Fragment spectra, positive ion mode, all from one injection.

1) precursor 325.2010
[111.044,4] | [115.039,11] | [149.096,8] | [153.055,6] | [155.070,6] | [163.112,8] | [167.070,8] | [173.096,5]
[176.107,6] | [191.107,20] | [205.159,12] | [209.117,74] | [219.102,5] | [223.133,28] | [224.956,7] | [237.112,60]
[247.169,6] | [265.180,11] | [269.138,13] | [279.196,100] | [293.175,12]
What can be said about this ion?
Ion formula C18H29O5+; adduct and structure open. Estimated probability 0.97. Retention 10.3 min.
Peak formulas, by exact mass: m/z 293.175 C17H25O4+ loss of CH4O | m/z 279.196 C17H27O3+ loss of CH2O2 | m/z 269.138 C14H21O5+ loss of C4H8 | m/z 265.180 C16H25O3+ loss of C2H4O2 | m/z 247.169 C16H23O2+ loss of C2H6O3 | m/z 237.112 C13H17O4+ loss of C5H12O | m/z 223.133 C13H19O3+ | m/z 209.117 C12H17O3+ | m/z 205.159 C14H21O+ | m/z 191.107 C12H15O2+ | m/z 173.096 C12H13O+ | m/z 167.070 C9H11O3+ | m/z 163.112 C11H15O+ | m/z 155.070 C8H11O3+ | m/z 153.055 C8H9O3+ | m/z 149.096 C10H13O+ | m/z 115.039 C5H7O3+ | m/z 111.044 C6H7O2+

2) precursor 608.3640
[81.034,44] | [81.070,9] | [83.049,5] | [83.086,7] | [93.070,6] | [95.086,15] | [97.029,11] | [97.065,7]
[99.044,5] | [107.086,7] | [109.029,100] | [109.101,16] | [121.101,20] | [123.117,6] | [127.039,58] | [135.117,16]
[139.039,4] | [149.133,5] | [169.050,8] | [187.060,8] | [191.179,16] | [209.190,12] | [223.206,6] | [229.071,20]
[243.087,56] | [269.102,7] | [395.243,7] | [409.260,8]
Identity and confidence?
C29H54NO12+; most likely C29H50O12 as [M+NH4]+. No structure assigned. Estimated probability 0.97. Retention 10.3 min.
Peak formulas, by exact mass: m/z 269.102 C13H17O6+ | m/z 243.087 C11H15O6+ | m/z 229.071 C10H13O6+ | m/z 223.206 C15H27O+ | m/z 209.190 C14H25O+ | m/z 191.179 C14H23+ | m/z 187.060 C8H11O5+ | m/z 169.050 C8H9O4+ | m/z 149.133 C11H17+ | m/z 139.039 C7H7O3+ | m/z 135.117 C10H15+ | m/z 127.039 C6H7O3+ | m/z 123.117 C9H15+ | m/z 121.101 C9H13+ | m/z 109.101 C8H13+ | m/z 109.029 C6H5O2+ | m/z 107.086 C8H11+ | m/z 99.044 C5H7O2+ | m/z 97.065 C6H9O+ | m/z 97.029 C5H5O2+ | m/z 95.086 C7H11+ | m/z 93.070 C7H9+ | m/z 83.086 C6H11+ | m/z 83.049 C5H7O+ | m/z 81.070 C6H9+ | m/z 81.034 C5H5O+

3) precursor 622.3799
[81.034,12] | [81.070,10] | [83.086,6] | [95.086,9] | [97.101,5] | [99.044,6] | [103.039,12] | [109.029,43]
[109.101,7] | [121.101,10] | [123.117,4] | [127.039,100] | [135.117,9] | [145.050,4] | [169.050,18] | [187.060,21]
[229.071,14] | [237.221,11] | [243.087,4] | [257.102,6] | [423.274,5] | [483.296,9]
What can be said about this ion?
C30H56NO12+; most likely C30H52O12 as [M+NH4]+. No structure assigned. Class: Saccharolipids. Estimated probability 0.98. Retention 10.4 min.
Peak formulas, by exact mass: m/z 257.102 C12H17O6+ | m/z 243.087 C11H15O6+ | m/z 237.221 C16H29O+ | m/z 229.071 C10H13O6+ | m/z 187.060 C8H11O5+ | m/z 169.050 C8H9O4+ | m/z 145.050 C6H9O4+ | m/z 135.117 C10H15+ | m/z 127.039 C6H7O3+ | m/z 123.117 C9H15+ | m/z 121.101 C9H13+ | m/z 109.101 C8H13+ | m/z 109.029 C6H5O2+ | m/z 103.039 C4H7O3+ | m/z 99.044 C5H7O2+ | m/z 97.101 C7H13+ | m/z 95.086 C7H11+ | m/z 83.086 C6H11+ | m/z 81.070 C6H9+ | m/z 81.034 C5H5O+

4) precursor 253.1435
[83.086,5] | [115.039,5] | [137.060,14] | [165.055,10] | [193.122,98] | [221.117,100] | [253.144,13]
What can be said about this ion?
C14H21O4+; most likely C14H20O4 as [M+H]+. No structure assigned. Estimated probability 0.98. Retention 10.4 min.
Possible structures for C14H20O4 [M+H]+ (probability): 9% COC(=O)CCC(=O)C1=C(C)C(=O)CCC1(C)C (in silico) | 7% COC(=O)C1(C)CC2C(=O)CC1(C)C(=O)C2(C)C | 84% something else
Peak formulas, by exact mass: m/z 253.144 C14H21O4+ (precursor) | m/z 221.117 C13H17O3+ loss of CH4O | m/z 193.122 C12H17O2+ loss of C2H4O2 | m/z 165.055 C9H9O3+ loss of C5H12O | m/z 137.060 C8H9O2+ | m/z 115.039 C5H7O3+ | m/z 83.086 C6H11+

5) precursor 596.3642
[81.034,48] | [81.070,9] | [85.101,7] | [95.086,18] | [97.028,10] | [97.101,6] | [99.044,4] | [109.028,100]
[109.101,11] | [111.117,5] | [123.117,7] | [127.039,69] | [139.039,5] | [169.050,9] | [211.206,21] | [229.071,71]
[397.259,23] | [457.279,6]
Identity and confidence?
C28H54NO12+; most likely C28H50O12 as [M+NH4]+. No structure assigned. Class: Saccharolipids. Estimated probability 0.99. Retention 10.4 min.
Possible structures for C28H50O12 [M+NH4]+ (probability): 7% Ustilipid F3, CCCCCCCCCCCCCC(=O)OC1C(OC(C)=O)C(CO)OC(OCC(O)C(O)CO)C1OC(C)=O | 3% CCCCCCCCCCCCCC(=O)OC1C(O)C(COC(C)=O)OC(OCC(O)C(O)CO)C1OC(C)=O (in silico) | 90% something else
Peak formulas, by exact mass: m/z 229.071 C10H13O6+ | m/z 211.206 C14H27O+ | m/z 169.050 C8H9O4+ | m/z 139.039 C7H7O3+ | m/z 127.039 C6H7O3+ | m/z 123.117 C9H15+ | m/z 111.117 C8H15+ | m/z 109.101 C8H13+ | m/z 109.028 C6H5O2+ | m/z 99.044 C5H7O2+ | m/z 97.101 C7H13+ | m/z 97.028 C5H5O2+ | m/z 95.086 C7H11+ | m/z 85.101 C6H13+ | m/z 81.070 C6H9+ | m/z 81.034 C5H5O+

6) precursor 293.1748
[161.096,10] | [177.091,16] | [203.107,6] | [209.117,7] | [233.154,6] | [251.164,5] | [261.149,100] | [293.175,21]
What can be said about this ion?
Ion formula C17H25O4+; adduct and structure open. Estimated probability 1.00. Retention 10.4 min.
Peak formulas, by exact mass: m/z 293.175 C17H25O4+ (precursor) | m/z 261.149 C16H21O3+ loss of CH4O | m/z 251.164 C15H23O3+ loss of C2H2O | m/z 233.154 C15H21O2+ loss of C2H4O2 | m/z 209.117 C12H17O3+ loss of C5H8O | m/z 203.107 C13H15O2+ loss of C4H10O2 | m/z 177.091 C11H13O2+ | m/z 161.096 C11H13O+

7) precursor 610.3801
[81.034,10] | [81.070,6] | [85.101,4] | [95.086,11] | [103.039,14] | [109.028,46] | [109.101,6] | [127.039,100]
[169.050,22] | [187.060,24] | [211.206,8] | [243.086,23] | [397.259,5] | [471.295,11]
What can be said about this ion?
C29H56NO12+; most likely C29H52O12 as [M+NH4]+. No structure assigned. Class: Saccharolipids. Estimated probability 0.96. Retention 10.4 min.
Peak formulas, by exact mass: m/z 243.086 C11H15O6+ | m/z 211.206 C14H27O+ | m/z 187.060 C8H11O5+ | m/z 169.050 C8H9O4+ | m/z 127.039 C6H7O3+ | m/z 109.101 C8H13+ | m/z 109.028 C6H5O2+ | m/z 103.039 C4H7O3+ | m/z 95.086 C7H11+ | m/z 85.101 C6H13+ | m/z 81.070 C6H9+ | m/z 81.034 C5H5O+

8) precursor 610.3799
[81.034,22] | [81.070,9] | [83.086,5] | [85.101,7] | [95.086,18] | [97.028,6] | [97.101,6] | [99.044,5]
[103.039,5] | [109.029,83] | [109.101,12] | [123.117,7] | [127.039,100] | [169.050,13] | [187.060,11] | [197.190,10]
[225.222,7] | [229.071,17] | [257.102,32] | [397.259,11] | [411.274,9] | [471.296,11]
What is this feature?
C29H56NO12+; most likely C29H52O12 as [M+NH4]+. No structure assigned. Class: Saccharolipids. Estimated probability 0.96. Retention 10.5 min.
Peak formulas, by exact mass: m/z 257.102 C12H17O6+ | m/z 229.071 C10H13O6+ | m/z 225.222 C15H29O+ | m/z 197.190 C13H25O+ | m/z 187.060 C8H11O5+ | m/z 169.050 C8H9O4+ | m/z 127.039 C6H7O3+ | m/z 123.117 C9H15+ | m/z 109.101 C8H13+ | m/z 109.029 C6H5O2+ | m/z 103.039 C4H7O3+ | m/z 99.044 C5H7O2+ | m/z 97.101 C7H13+ | m/z 97.028 C5H5O2+ | m/z 95.086 C7H11+ | m/z 85.101 C6H13+ | m/z 83.086 C6H11+ | m/z 81.070 C6H9+ | m/z 81.034 C5H5O+

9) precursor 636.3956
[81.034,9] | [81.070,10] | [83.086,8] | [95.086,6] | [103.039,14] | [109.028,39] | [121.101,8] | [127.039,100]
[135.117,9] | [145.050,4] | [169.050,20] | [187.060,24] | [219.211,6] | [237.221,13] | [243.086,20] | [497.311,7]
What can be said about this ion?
C31H58NO12+; most likely C31H54O12 as [M+NH4]+. No structure assigned. Estimated probability 0.97. Retention 10.5 min.
Peak formulas, by exact mass: m/z 243.086 C11H15O6+ | m/z 237.221 C16H29O+ | m/z 219.211 C16H27+ | m/z 187.060 C8H11O5+ | m/z 169.050 C8H9O4+ | m/z 145.050 C6H9O4+ | m/z 135.117 C10H15+ | m/z 127.039 C6H7O3+ | m/z 121.101 C9H13+ | m/z 109.028 C6H5O2+ | m/z 103.039 C4H7O3+ | m/z 95.086 C7H11+ | m/z 83.086 C6H11+ | m/z 81.070 C6H9+ | m/z 81.034 C5H5O+

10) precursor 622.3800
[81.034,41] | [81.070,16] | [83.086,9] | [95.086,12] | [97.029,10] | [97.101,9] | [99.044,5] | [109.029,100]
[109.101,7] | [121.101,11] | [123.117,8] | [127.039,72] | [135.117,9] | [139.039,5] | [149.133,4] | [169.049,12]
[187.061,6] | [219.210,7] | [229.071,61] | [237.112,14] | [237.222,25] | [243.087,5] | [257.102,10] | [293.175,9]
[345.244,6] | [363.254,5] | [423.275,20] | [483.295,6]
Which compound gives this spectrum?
C30H56NO12+; most likely C30H52O12 as [M+NH4]+. No structure assigned. Class: Saccharolipids. Estimated probability 0.99. Retention 10.6 min.
Peak formulas, by exact mass: m/z 293.175 C17H25O4+ | m/z 257.102 C12H17O6+ | m/z 243.087 C11H15O6+ | m/z 237.222 C16H29O+ | m/z 237.112 C13H17O4+ | m/z 229.071 C10H13O6+ | m/z 219.210 C16H27+ | m/z 187.061 C8H11O5+ | m/z 169.049 C8H9O4+ | m/z 149.133 C11H17+ | m/z 139.039 C7H7O3+ | m/z 135.117 C10H15+ | m/z 127.039 C6H7O3+ | m/z 123.117 C9H15+ | m/z 121.101 C9H13+ | m/z 109.101 C8H13+ | m/z 109.029 C6H5O2+ | m/z 99.044 C5H7O2+ | m/z 97.101 C7H13+ | m/z 97.029 C5H5O2+ | m/z 95.086 C7H11+ | m/z 83.086 C6H11+ | m/z 81.070 C6H9+ | m/z 81.034 C5H5O+

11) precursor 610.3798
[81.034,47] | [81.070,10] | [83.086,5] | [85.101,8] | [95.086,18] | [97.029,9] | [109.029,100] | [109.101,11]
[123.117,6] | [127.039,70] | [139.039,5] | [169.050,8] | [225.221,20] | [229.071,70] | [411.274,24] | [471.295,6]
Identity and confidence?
C29H56NO12+; most likely C29H52O12 as [M+NH4]+. No structure assigned. Class: Saccharolipids. Estimated probability 0.96. Retention 10.6 min.
Peak formulas, by exact mass: m/z 229.071 C10H13O6+ | m/z 225.221 C15H29O+ | m/z 169.050 C8H9O4+ | m/z 139.039 C7H7O3+ | m/z 127.039 C6H7O3+ | m/z 123.117 C9H15+ | m/z 109.101 C8H13+ | m/z 109.029 C6H5O2+ | m/z 97.029 C5H5O2+ | m/z 95.086 C7H11+ | m/z 85.101 C6H13+ | m/z 83.086 C6H11+ | m/z 81.070 C6H9+ | m/z 81.034 C5H5O+

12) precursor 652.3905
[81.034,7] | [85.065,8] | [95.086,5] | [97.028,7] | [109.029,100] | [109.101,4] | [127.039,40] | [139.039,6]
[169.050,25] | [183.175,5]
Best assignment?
C31H58NO13+; most likely C31H54O13 as [M+NH4]+. No structure assigned. Estimated probability 0.96. Retention 10.6 min.
Possible structures for C31H54O13 [M+NH4]+ (probability): 9% CCCCCCCCCCCCCCC(=O)OC1C(OC(C)=O)C(COC(C)=O)OC(OCC(O)C(O)CO)C1OC(C)=O | 4% CCCCCCCCCCCCCC(=O)OC1C(OC(C)=O)C(COC(C)=O)OC(OCC(O)C(O)CO)C1OC(=O)CC (in silico) | 87% something else
Peak formulas, by exact mass: m/z 183.175 C12H23O+ | m/z 169.050 C8H9O4+ | m/z 139.039 C7H7O3+ | m/z 127.039 C6H7O3+ | m/z 109.101 C8H13+ | m/z 109.029 C6H5O2+ | m/z 97.028 C5H5O2+ | m/z 95.086 C7H11+ | m/z 85.065 C5H9O+ | m/z 81.034 C5H5O+

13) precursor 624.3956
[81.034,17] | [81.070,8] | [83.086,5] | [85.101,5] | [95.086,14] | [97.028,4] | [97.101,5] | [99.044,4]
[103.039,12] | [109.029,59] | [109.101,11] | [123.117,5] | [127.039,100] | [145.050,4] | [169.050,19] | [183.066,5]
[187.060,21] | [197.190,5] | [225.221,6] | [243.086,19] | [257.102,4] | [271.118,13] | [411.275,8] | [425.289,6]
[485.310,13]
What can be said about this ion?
C30H58NO12+; most likely C30H54O12 as [M+NH4]+. No structure assigned. Class: Saccharolipids. Estimated probability 0.98. Retention 10.7 min.
Peak formulas, by exact mass: m/z 271.118 C13H19O6+ | m/z 257.102 C12H17O6+ | m/z 243.086 C11H15O6+ | m/z 225.221 C15H29O+ | m/z 197.190 C13H25O+ | m/z 187.060 C8H11O5+ | m/z 183.066 C9H11O4+ | m/z 169.050 C8H9O4+ | m/z 145.050 C6H9O4+ | m/z 127.039 C6H7O3+ | m/z 123.117 C9H15+ | m/z 109.101 C8H13+ | m/z 109.029 C6H5O2+ | m/z 103.039 C4H7O3+ | m/z 99.044 C5H7O2+ | m/z 97.101 C7H13+ | m/z 97.028 C5H5O2+ | m/z 95.086 C7H11+ | m/z 85.101 C6H13+ | m/z 83.086 C6H11+ | m/z 81.070 C6H9+ | m/z 81.034 C5H5O+

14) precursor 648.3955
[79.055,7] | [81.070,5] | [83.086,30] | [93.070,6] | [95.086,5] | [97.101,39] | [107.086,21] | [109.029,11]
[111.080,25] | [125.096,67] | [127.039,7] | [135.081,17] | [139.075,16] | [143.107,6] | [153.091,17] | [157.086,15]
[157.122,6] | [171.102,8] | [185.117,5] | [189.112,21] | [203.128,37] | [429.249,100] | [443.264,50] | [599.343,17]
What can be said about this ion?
C32H58NO12+; most likely C32H54O12 as [M+NH4]+. No structure assigned. Estimated probability 1.00. Retention 10.7 min.
Peak formulas, by exact mass: m/z 599.343 C31H51O11+ loss of CH7NO | m/z 443.264 C23H39O8+ | m/z 429.249 C22H37O8+ | m/z 203.128 C10H19O4+ | m/z 189.112 C9H17O4+ | m/z 185.117 C10H17O3+ | m/z 171.102 C9H15O3+ | m/z 157.122 C9H17O2+ | m/z 157.086 C8H13O3+ | m/z 153.091 C9H13O2+ | m/z 143.107 C8H15O2+ | m/z 139.075 C8H11O2+ | m/z 135.081 C9H11O+ | m/z 127.039 C6H7O3+ | m/z 125.096 C8H13O+ | m/z 111.080 C7H11O+ | m/z 109.029 C6H5O2+ | m/z 107.086 C8H11+ | m/z 97.101 C7H13+ | m/z 95.086 C7H11+ | m/z 93.070 C7H9+ | m/z 83.086 C6H11+ | m/z 81.070 C6H9+ | m/z 79.055 C6H7+

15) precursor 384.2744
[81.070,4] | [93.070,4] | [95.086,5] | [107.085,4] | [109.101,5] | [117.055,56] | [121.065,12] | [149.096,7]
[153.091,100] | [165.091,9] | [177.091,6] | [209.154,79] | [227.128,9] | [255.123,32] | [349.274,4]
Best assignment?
Tentative composition C21H38NO5+. Estimated probability 0.85. Retention 10.7 min.
Peak formulas, by exact mass: m/z 255.123 C13H19O5+ | m/z 227.128 C12H19O4+ | m/z 209.154 C13H21O2+ | m/z 177.091 C11H13O2+ | m/z 165.091 C10H13O2+ | m/z 153.091 C9H13O2+ | m/z 149.096 C10H13O+ | m/z 121.065 C8H9O+ | m/z 117.055 C5H9O3+ | m/z 109.101 C8H13+ | m/z 107.085 C8H11+ | m/z 95.086 C7H11+ | m/z 93.070 C7H9+ | m/z 81.070 C6H9+

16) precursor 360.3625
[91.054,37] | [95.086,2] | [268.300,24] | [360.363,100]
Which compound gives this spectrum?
Ion formula C25H46N+; adduct and structure open. Class: Benzene and substituted derivatives. Estimated probability 1.00. Retention 10.7 min.
Peak formulas, by exact mass: m/z 360.363 C25H46N+ (precursor) | m/z 268.300 C18H38N+ loss of C7H8 | m/z 95.086 C7H11+ | m/z 91.054 C7H7+

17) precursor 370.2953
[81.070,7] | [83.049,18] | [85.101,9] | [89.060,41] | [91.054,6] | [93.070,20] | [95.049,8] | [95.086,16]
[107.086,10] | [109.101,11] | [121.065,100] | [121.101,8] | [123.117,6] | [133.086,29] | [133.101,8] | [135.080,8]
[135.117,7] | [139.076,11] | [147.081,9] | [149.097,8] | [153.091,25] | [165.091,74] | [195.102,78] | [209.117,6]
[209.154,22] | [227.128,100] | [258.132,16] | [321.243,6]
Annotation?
C21H40NO4+; most likely C21H36O4 as [M+NH4]+. No structure assigned. Estimated probability 0.92. Retention 10.7 min.
Possible structures for C21H36O4 [M+NH4]+ (probability): 29% CCCCCCC(C)(C)c1ccc(OCCOCCOCCO)cc1 | 71% something else
Peak formulas, by exact mass: m/z 321.243 C20H33O3+ loss of CH7NO | m/z 227.128 C12H19O4+ | m/z 209.154 C13H21O2+ | m/z 195.102 C11H15O3+ | m/z 165.091 C10H13O2+ | m/z 153.091 C9H13O2+ | m/z 149.097 C10H13O+ | m/z 147.081 C10H11O+ | m/z 139.076 C8H11O2+ | m/z 135.117 C10H15+ | m/z 135.080 C9H11O+ | m/z 133.101 C10H13+ | m/z 123.117 C9H15+ | m/z 121.101 C9H13+ | m/z 121.065 C8H9O+ | m/z 109.101 C8H13+ | m/z 107.086 C8H11+ | m/z 95.086 C7H11+ | m/z 95.049 C6H7O+ | m/z 93.070 C7H9+ | m/z 91.054 C7H7+ | m/z 85.101 C6H13+ | m/z 83.049 C5H7O+ | m/z 81.070 C6H9+

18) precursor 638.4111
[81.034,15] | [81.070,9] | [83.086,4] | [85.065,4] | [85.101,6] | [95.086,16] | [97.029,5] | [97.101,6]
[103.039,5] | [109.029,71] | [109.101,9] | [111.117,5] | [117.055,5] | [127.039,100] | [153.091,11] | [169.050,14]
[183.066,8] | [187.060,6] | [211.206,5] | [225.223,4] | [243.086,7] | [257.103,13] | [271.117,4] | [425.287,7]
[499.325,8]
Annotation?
C31H60NO12+; most likely C31H56O12 as [M+NH4]+. No structure assigned. Class: Saccharolipids. Estimated probability 0.94. Retention 10.7 min.
Peak formulas, by exact mass: m/z 271.117 C13H19O6+ | m/z 257.103 C12H17O6+ | m/z 243.086 C11H15O6+ | m/z 211.206 C14H27O+ | m/z 187.060 C8H11O5+ | m/z 183.066 C9H11O4+ | m/z 169.050 C8H9O4+ | m/z 153.091 C9H13O2+ | m/z 127.039 C6H7O3+ | m/z 117.055 C5H9O3+ | m/z 111.117 C8H15+ | m/z 109.101 C8H13+ | m/z 109.029 C6H5O2+ | m/z 103.039 C4H7O3+ | m/z 97.101 C7H13+ | m/z 97.029 C5H5O2+ | m/z 95.086 C7H11+ | m/z 85.101 C6H13+ | m/z 85.065 C5H9O+ | m/z 83.086 C6H11+ | m/z 81.070 C6H9+ | m/z 81.034 C5H5O+

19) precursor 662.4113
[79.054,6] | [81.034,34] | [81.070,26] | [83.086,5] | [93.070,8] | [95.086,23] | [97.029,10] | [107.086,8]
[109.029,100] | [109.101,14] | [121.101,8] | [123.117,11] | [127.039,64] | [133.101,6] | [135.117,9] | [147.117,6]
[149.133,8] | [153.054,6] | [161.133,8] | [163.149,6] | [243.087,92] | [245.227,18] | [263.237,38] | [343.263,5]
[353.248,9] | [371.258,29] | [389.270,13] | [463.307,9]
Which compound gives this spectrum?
C33H60NO12+; most likely C33H56O12 as [M+NH4]+. No structure assigned. Estimated probability 0.98. Retention 10.7 min.
Peak formulas, by exact mass: m/z 353.248 C24H33O2+ | m/z 343.263 C23H35O2+ | m/z 263.237 C18H31O+ | m/z 245.227 C18H29+ | m/z 243.087 C11H15O6+ | m/z 163.149 C12H19+ | m/z 161.133 C12H17+ | m/z 153.054 C8H9O3+ | m/z 149.133 C11H17+ | m/z 147.117 C11H15+ | m/z 135.117 C10H15+ | m/z 133.101 C10H13+ | m/z 127.039 C6H7O3+ | m/z 123.117 C9H15+ | m/z 121.101 C9H13+ | m/z 109.101 C8H13+ | m/z 109.029 C6H5O2+ | m/z 107.086 C8H11+ | m/z 97.029 C5H5O2+ | m/z 95.086 C7H11+ | m/z 93.070 C7H9+ | m/z 83.086 C6H11+ | m/z 81.070 C6H9+ | m/z 81.034 C5H5O+ | m/z 79.054 C6H7+

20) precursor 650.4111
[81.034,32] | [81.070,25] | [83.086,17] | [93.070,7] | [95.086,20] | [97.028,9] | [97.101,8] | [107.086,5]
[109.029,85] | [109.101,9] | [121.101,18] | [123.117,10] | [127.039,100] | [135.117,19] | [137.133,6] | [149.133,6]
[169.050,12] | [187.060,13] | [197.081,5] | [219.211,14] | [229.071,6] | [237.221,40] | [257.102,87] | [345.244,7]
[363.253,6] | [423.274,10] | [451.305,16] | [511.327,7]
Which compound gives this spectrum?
C32H60NO12+; most likely C32H56O12 as [M+NH4]+. No structure assigned. Class: Saccharolipids. Estimated probability 0.97. Retention 10.8 min.
Peak formulas, by exact mass: m/z 345.244 C22H33O3+ | m/z 257.102 C12H17O6+ | m/z 237.221 C16H29O+ | m/z 229.071 C10H13O6+ | m/z 219.211 C16H27+ | m/z 197.081 C10H13O4+ | m/z 187.060 C8H11O5+ | m/z 169.050 C8H9O4+ | m/z 149.133 C11H17+ | m/z 137.133 C10H17+ | m/z 135.117 C10H15+ | m/z 127.039 C6H7O3+ | m/z 123.117 C9H15+ | m/z 121.101 C9H13+ | m/z 109.101 C8H13+ | m/z 109.029 C6H5O2+ | m/z 107.086 C8H11+ | m/z 97.101 C7H13+ | m/z 97.028 C5H5O2+ | m/z 95.086 C7H11+ | m/z 93.070 C7H9+ | m/z 83.086 C6H11+ | m/z 81.070 C6H9+ | m/z 81.034 C5H5O+

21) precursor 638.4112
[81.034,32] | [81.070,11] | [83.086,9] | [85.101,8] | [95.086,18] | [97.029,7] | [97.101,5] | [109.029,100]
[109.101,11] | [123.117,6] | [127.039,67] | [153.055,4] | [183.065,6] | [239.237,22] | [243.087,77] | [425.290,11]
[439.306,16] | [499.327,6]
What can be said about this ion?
C31H60NO12+; most likely C31H56O12 as [M+NH4]+. No structure assigned. Class: Saccharolipids. Estimated probability 0.98. Retention 10.9 min.
Peak formulas, by exact mass: m/z 243.087 C11H15O6+ | m/z 239.237 C16H31O+ | m/z 183.065 C9H11O4+ | m/z 153.055 C8H9O3+ | m/z 127.039 C6H7O3+ | m/z 123.117 C9H15+ | m/z 109.101 C8H13+ | m/z 109.029 C6H5O2+ | m/z 97.101 C7H13+ | m/z 97.029 C5H5O2+ | m/z 95.086 C7H11+ | m/z 85.101 C6H13+ | m/z 83.086 C6H11+ | m/z 81.070 C6H9+ | m/z 81.034 C5H5O+

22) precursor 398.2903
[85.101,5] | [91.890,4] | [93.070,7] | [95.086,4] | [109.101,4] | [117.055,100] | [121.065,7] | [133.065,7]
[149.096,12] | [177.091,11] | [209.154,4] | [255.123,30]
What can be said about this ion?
C22H40NO5+; most likely C22H36O5 as [M+NH4]+. No structure assigned. Class: Phenol ethers. Estimated probability 0.97. Retention 10.9 min.
Peak formulas, by exact mass: m/z 255.123 C13H19O5+ | m/z 209.154 C13H21O2+ | m/z 177.091 C11H13O2+ | m/z 149.096 C10H13O+ | m/z 133.065 C9H9O+ | m/z 121.065 C8H9O+ | m/z 117.055 C5H9O3+ | m/z 109.101 C8H13+ | m/z 95.086 C7H11+ | m/z 93.070 C7H9+ | m/z 85.101 C6H13+

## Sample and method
Source given for the study: Ocean Environmental Samples
MS platform: Q Exactive
Method: Q Exactive LC-MS
Data set: 220420 PlumesBlooms EnvMetabOrbi
Accession: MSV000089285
